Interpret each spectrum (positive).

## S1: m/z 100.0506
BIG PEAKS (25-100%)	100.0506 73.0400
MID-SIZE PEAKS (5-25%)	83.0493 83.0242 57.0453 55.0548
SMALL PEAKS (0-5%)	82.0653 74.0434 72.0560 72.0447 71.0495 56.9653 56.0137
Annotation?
Likely formula C3H5N3O ([M+H]+, ion C3H6N3O+). Confidence 0.98. Observed at 5 s.
Chance of each structure for C3H5N3O [M+H]+: cyanomethylurea, N#CCNC(N)=O (0.13) | 5-amino-1H-imidazol-4-ol, Nc1[nH]cnc1O (0.07) | N=C1OC(=N)C1N (in silico) (0.06) | 4-amino-1,3-dihydroimidazol-2-one, Nc1c[nH]c(=O)[nH]1 (0.05) | 2,5-dihydro-1H-1,3,5-triazin-6-one, O=C1NC=NCN1 (0.05) | not listed (0.64)
Annotated peaks: 56.0137 = C2H2NO+ loss of CH4N2 | 57.0453 = C2H5N2+ loss of HNCO | 73.0400 = C2H5N2O+ loss of HCN | 83.0242 = C3H3N2O+ loss of NH3 | 100.0506 = C3H6N3O+ precursor

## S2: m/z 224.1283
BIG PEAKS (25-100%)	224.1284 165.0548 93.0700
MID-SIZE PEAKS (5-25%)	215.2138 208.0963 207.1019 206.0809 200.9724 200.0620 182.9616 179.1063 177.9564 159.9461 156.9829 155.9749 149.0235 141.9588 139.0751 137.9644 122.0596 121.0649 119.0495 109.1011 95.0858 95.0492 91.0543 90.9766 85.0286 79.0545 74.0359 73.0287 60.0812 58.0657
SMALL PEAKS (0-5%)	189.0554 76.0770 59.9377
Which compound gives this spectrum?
Ion formula C12H18NO3+; adduct and structure open. Confidence 1.00. Observed at 17 s.
Annotated peaks: 58.0657 = C3H8N+ | 60.0812 = C3H10N+ | 73.0287 = C3H5O2+ | 79.0545 = C6H7+ | 85.0286 = C4H5O2+ | 91.0543 = C7H7+ | 93.0700 = C7H9+ | 95.0492 = C6H7O+ | 95.0858 = C7H11+ | 109.1011 = C8H13+ | 119.0495 = C8H7O+ | 121.0649 = C8H9O+ | 122.0596 = C7H8NO+ | 139.0751 = C8H11O2+ loss of C4H7NO | 165.0548 = C9H9O3+ loss of C3H9N | 179.1063 = C11H15O2+ loss of CH3NO | 207.1019 = C12H15O3+ loss of NH3 | 208.0963 = C11H14NO3+ loss of CH4 | 224.1284 = C12H18NO3+ precursor

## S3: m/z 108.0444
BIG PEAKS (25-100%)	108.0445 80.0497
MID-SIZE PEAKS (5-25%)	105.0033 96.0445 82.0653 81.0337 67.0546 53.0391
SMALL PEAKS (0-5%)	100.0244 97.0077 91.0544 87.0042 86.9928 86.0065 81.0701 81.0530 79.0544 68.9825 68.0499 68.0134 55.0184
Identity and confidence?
Ion formula C6H6NO+; adduct and structure open. Confidence 0.99. Observed at 18 s.
Chance of each structure: 3-amino-4-hydroxycyclohexa-2,5-dien-1-one, NC1=CC(=O)C=CC1O as [M+H-H2O]+ (0.18) | Pyridine-3-carbaldehyde, O=Cc1cccnc1 as [M+H]+ (0.05) | not listed (0.77)
Annotated peaks: 53.0391 = C4H5+ loss of C2HNO | 55.0184 = C3H3O+ loss of C3H3N | 68.0134 = C3H2NO+ loss of C3H4 | 80.0497 = C5H6N+ loss of CO | 81.0337 = C5H5O+ loss of HCN | 108.0445 = C6H6NO+ precursor

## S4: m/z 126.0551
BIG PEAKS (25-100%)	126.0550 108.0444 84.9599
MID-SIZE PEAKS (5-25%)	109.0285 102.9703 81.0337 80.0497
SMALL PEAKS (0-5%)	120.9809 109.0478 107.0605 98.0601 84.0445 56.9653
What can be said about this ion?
Likely formula C6H7NO2 ([M+H]+, ion C6H8NO2+). Confidence 0.96. Observed at 20 s.
Chance of each structure for C6H7NO2 [M+H]+: 4-aminobenzene-1,3-diol, Nc1ccc(O)cc1O (0.11) | 4-Aminocatechol, Nc1ccc(O)c(O)c1 (0.11) | 3-aminobenzene-1,2-diol, Nc1cccc(O)c1O (0.07) | 2-aminobenzene-1,3-diol, Nc1c(O)cccc1O (0.05) | aminohydroquinone, Nc1cc(O)ccc1O (0.04) | not listed (0.62)
Annotated peaks: 80.0497 = C5H6N+ loss of CH2O2 | 81.0337 = C5H5O+ loss of CH3NO | 108.0444 = C6H6NO+ loss of H2O | 109.0285 = C6H5O2+ loss of NH3 | 126.0550 = C6H8NO2+ precursor

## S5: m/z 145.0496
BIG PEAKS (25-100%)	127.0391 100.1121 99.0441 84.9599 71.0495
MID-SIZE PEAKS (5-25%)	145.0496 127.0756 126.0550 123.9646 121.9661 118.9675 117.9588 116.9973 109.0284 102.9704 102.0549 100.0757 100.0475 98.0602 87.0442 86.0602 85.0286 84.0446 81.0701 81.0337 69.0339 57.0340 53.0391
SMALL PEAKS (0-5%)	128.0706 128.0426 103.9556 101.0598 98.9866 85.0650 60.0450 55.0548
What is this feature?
Ion formula C6H9O4+; adduct and structure open. Confidence 1.00. Observed at 39 s.
Annotated peaks: 53.0391 = C4H5+ loss of C2H4O4 | 55.0548 = C4H7+ loss of C2H2O4 | 57.0340 = C3H5O+ loss of C3H4O3 | 69.0339 = C4H5O+ loss of C2H4O3 | 71.0495 = C4H7O+ loss of C2H2O3 | 81.0337 = C5H5O+ loss of CH2O2 + H2O | 85.0286 = C4H5O2+ loss of C2H4O2 | 87.0442 = C4H7O2+ loss of C2H2O2 | 99.0441 = C5H7O2+ loss of CH2O2 | 101.0598 = C5H9O2+ loss of CO2 | 109.0284 = C6H5O2+ loss of 2 H2O | 127.0391 = C6H7O3+ loss of H2O | 145.0496 = C6H9O4+ precursor

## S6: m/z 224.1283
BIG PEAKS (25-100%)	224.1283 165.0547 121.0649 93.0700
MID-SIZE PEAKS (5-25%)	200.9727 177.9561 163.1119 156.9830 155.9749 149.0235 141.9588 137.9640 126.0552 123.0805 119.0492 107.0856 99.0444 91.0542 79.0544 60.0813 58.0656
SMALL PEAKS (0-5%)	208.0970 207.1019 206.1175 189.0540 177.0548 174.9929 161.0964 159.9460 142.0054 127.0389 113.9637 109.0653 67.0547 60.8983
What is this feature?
Ion formula C12H18NO3+; adduct and structure open. Confidence 1.00. Observed at 48 s.
Annotated peaks: 58.0656 = C3H8N+ | 60.0813 = C3H10N+ | 67.0547 = C5H7+ | 79.0544 = C6H7+ | 91.0542 = C7H7+ | 93.0700 = C7H9+ | 99.0444 = C5H7O2+ | 107.0856 = C8H11+ | 109.0653 = C7H9O+ | 119.0492 = C8H7O+ | 121.0649 = C8H9O+ | 123.0805 = C8H11O+ | 126.0552 = C6H8NO2+ loss of C6H10O | 127.0389 = C6H7O3+ loss of C6H11N | 161.0964 = C11H13O+ loss of CH5NO2 | 163.1119 = C11H15O+ loss of CH3NO2 | 165.0547 = C9H9O3+ loss of C3H9N | 206.1175 = C12H16NO2+ loss of H2O | 207.1019 = C12H15O3+ loss of NH3 | 208.0970 = C11H14NO3+ loss of CH4 | 224.1283 = C12H18NO3+ precursor

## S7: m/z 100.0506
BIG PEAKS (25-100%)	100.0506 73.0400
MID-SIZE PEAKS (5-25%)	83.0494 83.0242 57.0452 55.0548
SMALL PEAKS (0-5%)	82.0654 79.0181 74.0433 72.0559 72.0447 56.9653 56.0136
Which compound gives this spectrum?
Likely formula C3H5N3O ([M+H]+, ion C3H6N3O+). Confidence 0.98. Observed at 57 s.
Chance of each structure for C3H5N3O [M+H]+: cyanomethylurea, N#CCNC(N)=O (0.13) | 5-amino-1H-imidazol-4-ol, Nc1[nH]cnc1O (0.07) | N=C1OC(=N)C1N (in silico) (0.06) | 4-amino-1,3-dihydroimidazol-2-one, Nc1c[nH]c(=O)[nH]1 (0.05) | 2,5-dihydro-1H-1,3,5-triazin-6-one, O=C1NC=NCN1 (0.05) | not listed (0.64)
Annotated peaks: 56.0136 = C2H2NO+ loss of CH4N2 | 57.0452 = C2H5N2+ loss of HNCO | 73.0400 = C2H5N2O+ loss of HCN | 83.0242 = C3H3N2O+ loss of NH3 | 100.0506 = C3H6N3O+ precursor

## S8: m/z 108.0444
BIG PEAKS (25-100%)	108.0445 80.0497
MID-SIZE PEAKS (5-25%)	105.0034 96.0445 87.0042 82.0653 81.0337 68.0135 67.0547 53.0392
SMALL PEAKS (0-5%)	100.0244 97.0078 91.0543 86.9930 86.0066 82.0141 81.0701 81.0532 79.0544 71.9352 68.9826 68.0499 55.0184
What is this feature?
Ion formula C6H6NO+; adduct and structure open. Confidence 0.99. Observed at 60 s.
Chance of each structure: 3-amino-4-hydroxycyclohexa-2,5-dien-1-one, NC1=CC(=O)C=CC1O as [M+H-H2O]+ (0.18) | Pyridine-3-carbaldehyde, O=Cc1cccnc1 as [M+H]+ (0.05) | not listed (0.77)
Annotated peaks: 53.0392 = C4H5+ loss of C2HNO | 68.0135 = C3H2NO+ loss of C3H4 | 80.0497 = C5H6N+ loss of CO | 81.0337 = C5H5O+ loss of HCN | 108.0445 = C6H6NO+ precursor

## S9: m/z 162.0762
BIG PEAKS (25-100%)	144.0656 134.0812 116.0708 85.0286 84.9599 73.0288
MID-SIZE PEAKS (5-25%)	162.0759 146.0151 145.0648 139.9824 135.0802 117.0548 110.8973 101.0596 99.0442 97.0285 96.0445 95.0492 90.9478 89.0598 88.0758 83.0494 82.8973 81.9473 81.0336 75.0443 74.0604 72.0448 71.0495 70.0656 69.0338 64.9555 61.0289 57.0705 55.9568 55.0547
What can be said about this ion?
Ion formula C6H12NO4+; adduct and structure open. Confidence 1.00. Observed at 103 s.
Annotated peaks: 55.0547 = C4H7+ | 57.0705 = C4H9+ | 61.0289 = C2H5O2+ | 69.0338 = C4H5O+ loss of C2H7NO3 | 70.0656 = C4H8N+ loss of C2H4O4 | 71.0495 = C4H7O+ loss of C2H5NO3 | 72.0448 = C3H6NO+ loss of C3H6O3 | 73.0288 = C3H5O2+ loss of C3H7NO2 | 74.0604 = C3H8NO+ loss of C3H4O3 | 75.0443 = C3H7O2+ loss of C3H5NO2 | 81.0336 = C5H5O+ loss of CH7NO3 | 83.0494 = C5H7O+ loss of CH5NO3 | 85.0286 = C4H5O2+ loss of C2H7NO2 | 88.0758 = C4H10NO+ loss of C2H2O3 | 89.0598 = C4H9O2+ loss of C2H3NO2 | 96.0445 = C5H6NO+ loss of CH6O3 | 97.0285 = C5H5O2+ loss of CH7NO2 | 99.0442 = C5H7O2+ loss of CH5NO2 | 101.0596 = C5H9O2+ loss of CH3NO2 | 116.0708 = C5H10NO2+ loss of CH2O2 | 117.0548 = C5H9O3+ loss of CH3NO | 134.0812 = C5H12NO3+ loss of CO | 144.0656 = C6H10NO3+ loss of H2O | 162.0759 = C6H12NO4+ precursor

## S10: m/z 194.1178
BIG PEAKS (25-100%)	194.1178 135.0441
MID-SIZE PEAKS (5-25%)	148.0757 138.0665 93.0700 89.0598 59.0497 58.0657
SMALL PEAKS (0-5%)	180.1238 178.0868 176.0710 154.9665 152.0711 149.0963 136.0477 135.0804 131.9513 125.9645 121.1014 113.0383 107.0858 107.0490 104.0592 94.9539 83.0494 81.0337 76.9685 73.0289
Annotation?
Ion formula C11H16NO2+; adduct and structure open. Confidence 0.99. Observed at 109 s.
Annotated peaks: 58.0657 = C3H8N+ | 59.0497 = C3H7O+ | 73.0289 = C3H5O2+ | 81.0337 = C5H5O+ | 83.0494 = C5H7O+ | 93.0700 = C7H9+ | 107.0490 = C7H7O+ loss of C4H9NO | 107.0858 = C8H11+ loss of C3H5NO2 | 113.0383 = C9H5+ loss of C2H11NO2 | 121.1014 = C9H13+ loss of C2H3NO2 | 135.0441 = C8H7O2+ loss of C3H9N | 135.0804 = C9H11O+ loss of C2H5NO | 148.0757 = C9H10NO+ loss of C2H6O | 149.0963 = C10H13O+ loss of CH3NO | 152.0711 = C8H10NO2+ loss of C3H6 | 178.0868 = C10H12NO2+ loss of CH4 | 194.1178 = C11H16NO2+ precursor

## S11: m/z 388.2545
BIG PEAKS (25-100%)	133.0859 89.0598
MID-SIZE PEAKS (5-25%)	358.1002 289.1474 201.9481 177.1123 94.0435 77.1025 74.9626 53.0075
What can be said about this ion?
[M+NH4]+ of C16H34O9: Octaethylene glycol, OCCOCCOCCOCCOCCOCCOCCOCCO, or an isomer much like it. Confidence 0.90. Observed at 130 s.
Chance of each structure for C16H34O9 [M+NH4]+: Octaethylene glycol, OCCOCCOCCOCCOCCOCCOCCOCCO (0.48) | not listed (0.52)
Annotated peaks: 89.0598 = C4H9O2+ | 133.0859 = C6H13O3+ | 177.1123 = C8H17O4+

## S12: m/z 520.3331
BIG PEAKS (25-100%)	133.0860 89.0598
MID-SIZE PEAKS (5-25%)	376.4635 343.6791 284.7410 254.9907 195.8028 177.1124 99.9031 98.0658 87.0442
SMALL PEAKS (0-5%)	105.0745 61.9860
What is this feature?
undecaethylene glycol, OCCOCCOCCOCCOCCOCCOCCOCCOCCOCCOCCO; C22H46O12, [M+NH4]+. No standard was run. Confidence 0.93. Observed at 151 s.
Chance of each structure for C22H46O12 [M+NH4]+: undecaethylene glycol, OCCOCCOCCOCCOCCOCCOCCOCCOCCOCCOCCO (0.93) | not listed (0.07)
Annotated peaks: 87.0442 = C4H7O2+ | 89.0598 = C4H9O2+ | 133.0860 = C6H13O3+ | 177.1124 = C8H17O4+

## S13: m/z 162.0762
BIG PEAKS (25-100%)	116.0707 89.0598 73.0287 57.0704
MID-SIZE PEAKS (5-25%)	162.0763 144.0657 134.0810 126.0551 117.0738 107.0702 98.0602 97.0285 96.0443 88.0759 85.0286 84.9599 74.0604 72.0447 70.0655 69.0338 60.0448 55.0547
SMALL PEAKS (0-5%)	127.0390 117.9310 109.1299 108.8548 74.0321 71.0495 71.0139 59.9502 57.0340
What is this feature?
Ion formula C6H12NO4+; adduct and structure open. Confidence 1.00. Observed at 167 s.
Annotated peaks: 55.0547 = C4H7+ | 57.0340 = C3H5O+ | 57.0704 = C4H9+ | 60.0448 = C2H6NO+ | 69.0338 = C4H5O+ loss of C2H7NO3 | 70.0655 = C4H8N+ loss of C2H4O4 | 71.0495 = C4H7O+ loss of C2H5NO3 | 72.0447 = C3H6NO+ loss of C3H6O3 | 73.0287 = C3H5O2+ loss of C3H7NO2 | 74.0604 = C3H8NO+ loss of C3H4O3 | 85.0286 = C4H5O2+ loss of C2H7NO2 | 88.0759 = C4H10NO+ loss of C2H2O3 | 89.0598 = C4H9O2+ loss of C2H3NO2 | 96.0443 = C5H6NO+ loss of CH6O3 | 97.0285 = C5H5O2+ loss of CH7NO2 | 98.0602 = C5H8NO+ loss of CH2O2 + H2O | 107.0702 = C4H11O3+ loss of C2HNO | 116.0707 = C5H10NO2+ loss of CH2O2 | 126.0551 = C6H8NO2+ loss of 2 H2O | 127.0390 = C6H7O3+ loss of H2O + NH3 | 134.0810 = C5H12NO3+ loss of CO | 144.0657 = C6H10NO3+ loss of H2O | 162.0763 = C6H12NO4+ precursor

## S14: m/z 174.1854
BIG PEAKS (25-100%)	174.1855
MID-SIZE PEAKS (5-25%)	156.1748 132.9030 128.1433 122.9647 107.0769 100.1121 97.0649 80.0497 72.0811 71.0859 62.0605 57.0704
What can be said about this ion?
Likely formula C10H23NO ([M+H]+, ion C10H24NO+). Class: Organonitrogen compounds. Confidence 0.96. Observed at 173 s.
Chance of each structure for C10H23NO [M+H]+: 2-(octan-3-ylamino)ethanol, CCCCCC(CC)NCCO (0.16) | 1-(octan-3-ylamino)ethanol, CCCCCC(CC)NC(C)O (0.06) | 2-(octan-2-ylamino)ethanol, CCCCCCC(C)NCCO (0.04) | N-ethyl-N-octylhydroxylamine, CCCCCCCCN(O)CC (0.03) | not listed (0.71)
Annotated peaks: 57.0704 = C4H9+ | 62.0605 = C2H8NO+ | 71.0859 = C5H11+ | 72.0811 = C4H10N+ | 100.1121 = C6H14N+ loss of C4H10O | 128.1433 = C8H18N+ loss of C2H6O | 156.1748 = C10H22N+ loss of H2O | 174.1855 = C10H24NO+ precursor

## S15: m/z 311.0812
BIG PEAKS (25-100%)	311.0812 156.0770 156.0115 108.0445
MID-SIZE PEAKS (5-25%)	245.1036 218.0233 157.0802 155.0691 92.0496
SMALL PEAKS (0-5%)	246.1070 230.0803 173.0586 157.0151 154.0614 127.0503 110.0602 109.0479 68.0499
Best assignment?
Level 2: Sulfadimethoxine | C12H14N4O4S | [M+H]+ | COc1cc(NS(=O)(=O)c2ccc(N)cc2)nc(OC)n1 The spectrum does not separate it from Sulfadoxine (COc1ncnc(NS(=O)(=O)c2ccc(N)cc2)c1OC). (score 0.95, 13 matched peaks). Observed at 193 s.
Annotated peaks: 92.0496 = C6H6N+ | 108.0445 = C6H6NO+ | 110.0602 = C6H8NO+ | 127.0503 = C5H7N2O2+ | 154.0614 = C6H8N3O2+ | 156.0115 = C6H6NO2S+ | 156.0770 = C6H10N3O2+ | 218.0233 = C6H8N3O4S+ loss of C6H7N | 245.1036 = C12H13N4O2+ loss of H2O2S | 311.0812 = C12H15N4O4S+ precursor

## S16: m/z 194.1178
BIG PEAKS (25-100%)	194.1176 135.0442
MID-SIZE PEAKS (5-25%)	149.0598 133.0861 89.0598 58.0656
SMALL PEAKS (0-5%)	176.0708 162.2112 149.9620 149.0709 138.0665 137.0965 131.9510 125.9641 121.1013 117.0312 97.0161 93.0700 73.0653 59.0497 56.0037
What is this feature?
Ion formula C11H16NO2+; adduct and structure open. Confidence 0.99. Observed at 201 s.
Chance of each structure: (3-carboxyphenyl)methyl-trimethylazanium, C[N+](C)(C)Cc1cccc(C(=O)O)c1 as [M]+ (0.22) | (4-carboxyphenyl)methyl-trimethylazanium, C[N+](C)(C)Cc1ccc(C(=O)O)cc1 as [M]+ (0.17) | 1,3-Benzodioxolylbutanamine, CCC(N)Cc1ccc2c(c1)OCO2 as [M+H]+ (0.11) | C[N+](C)(C)CC(=O)c1ccc(O)cc1 as [M]+ (in silico) (0.03) | not listed (0.47)
Annotated peaks: 58.0656 = C3H8N+ | 59.0497 = C3H7O+ | 73.0653 = C4H9O+ | 93.0700 = C7H9+ | 121.1013 = C9H13+ loss of C2H3NO2 | 135.0442 = C8H7O2+ loss of C3H9N | 137.0965 = C9H13O+ loss of C2H3NO | 149.0598 = C9H9O2+ loss of C2H7N | 194.1176 = C11H16NO2+ precursor

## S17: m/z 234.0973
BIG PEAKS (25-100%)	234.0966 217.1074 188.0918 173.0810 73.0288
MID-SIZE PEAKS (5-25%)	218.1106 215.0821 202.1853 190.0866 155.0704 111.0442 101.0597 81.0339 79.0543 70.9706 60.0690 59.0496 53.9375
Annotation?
Ion formula C9H16NO6+; adduct and structure open. Confidence 0.97. Observed at 204 s.
Chance of each structure for C9H15NO6 [M+H]+: 2-[bis(2-formyloxyethyl)amino]ethyl formate, O=COCCN(CCOC=O)CCOC=O (0.17) | 2-[(1-carboxy-2-methylpropyl)amino]butanedioic acid, CC(C)C(NC(CC(=O)O)C(=O)O)C(=O)O (0.04) | 2-[[(1S)-1-carboxyethyl]amino]hexanedioic acid, CC(NC(CCCC(=O)O)C(=O)O)C(=O)O (0.03) | not listed (0.76)
Annotated peaks: 59.0496 = C3H7O+ | 73.0288 = C3H5O2+ | 79.0543 = C6H7+ | 81.0339 = C5H5O+ | 101.0597 = C5H9O2+ | 111.0442 = C6H7O2+ | 155.0704 = C8H11O3+ loss of CH5NO3 | 173.0810 = C8H13O4+ loss of CH3NO2 | 188.0918 = C8H14NO4+ loss of CH2O2 | 234.0966 = C9H16NO6+ precursor

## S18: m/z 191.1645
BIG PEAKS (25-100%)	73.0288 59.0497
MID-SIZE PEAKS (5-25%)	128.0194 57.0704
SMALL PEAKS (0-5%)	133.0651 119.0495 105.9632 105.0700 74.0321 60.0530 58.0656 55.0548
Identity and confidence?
Likely formula C10H22O3 ([M+H]+, ion C10H23O3+). Confidence 0.96. Observed at 207 s.
Chance of each structure for C10H22O3 [M+H]+: 1-(1-butoxypropan-2-yloxy)propan-2-ol, CCCCOCC(C)OCC(C)O (0.22) | 2-(2-butoxypropoxy)propan-1-ol, CCCCOC(C)COC(C)CO (0.06) | 3-(3-butoxypropoxy)propan-1-ol, CCCCOCCCOCCCO (in silico) (0.04) | not listed (0.68)
Annotated peaks: 57.0704 = C4H9+ | 59.0497 = C3H7O+ | 73.0288 = C3H5O2+

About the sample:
MS platform: Q Exactive
Run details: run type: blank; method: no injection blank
Keywords: Human milk, Breastmilk
Repository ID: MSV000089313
